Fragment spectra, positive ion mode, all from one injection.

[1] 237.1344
strong (>30%): 85.0290 [C4H5O2+] 145.0505
medium (5-30%): 81.0348 86.0325 86.0951 91.0394 [C3H7O3+] 97.0291 [C5H5O2+] 99.0451 [C5H7O2+] 109.0291 [C6H5O2+] 120.0807 127.0396 [C6H7O3+] 163.0624
weak (<5%): 87.0443 [C4H7O2+] 129.1008
Annotation: Likely formula C10H20O6 ([M+H]+, ion C10H21O6+). Elutes at 1.9 min.
Structure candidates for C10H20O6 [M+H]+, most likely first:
  Butyl-a-glucopyranoside, CCCCOC1OC(CO)C(O)C(O)C1O: 0.11
  2-butan-2-yloxy-6-(hydroxymethyl)oxane-3,4,5-triol, CCC(C)OC1OC(CO)C(O)C(O)C1O: 0.05
  2-(hydroxymethyl)-6-(2-methylpropoxy)oxane-3,4,5-triol, CC(C)COC1OC(CO)C(O)C(O)C1O: 0.05
  not listed: 0.79

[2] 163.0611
strong (>30%): 85.0280 [C4H5O2+ (C2H6O3 lost)] 101.0232 [C4H5O3+ (C2H6O2 lost)]
medium (5-30%): 81.0317 84.9595 86.0322 97.0310 105.0730 109.0286 [C6H5O2+ (3 H2O lost)] 110.0343 116.9474 117.0513 127.0384 [C6H7O3+ (2 H2O lost)] 144.0755 145.0464
Annotation: The ion is C6H11O5+. Elutes at 2.0 min.

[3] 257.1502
strong (>30%): 84.0811 [C5H10N+] 86.0964 [C5H12N+] 100.0762 [C5H10NO+] 129.1027 [C6H13N2O+] 229.1565 [C11H21N2O3+ (CO lost)]
medium (5-30%): 84.0460 100.1124 [C6H14N+] 120.0798 143.1189 [C7H15N2O+] 175.1208 211.1444 [C11H19N2O2+ (CH2O2 lost)] 230.1587 239.1374 257.1493 [precursor]
Annotation: Best ion formula, uncertain: C12H21N2O4+. Likely class: Carboxylic acids and derivatives. Elutes at 2.1 min.

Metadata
Organism or sample type: Eggerthella lenta
MS platform: maXis
Preparation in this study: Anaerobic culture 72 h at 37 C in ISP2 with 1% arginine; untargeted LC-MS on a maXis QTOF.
Setting: anaerobic, 37 C
Time: 72 h
Strain: AB12n2
Method: maXis
Medium: ISP2 with 1% arginine
Dataset: UCSF E lenta cultures of 30 isolates
MassIVE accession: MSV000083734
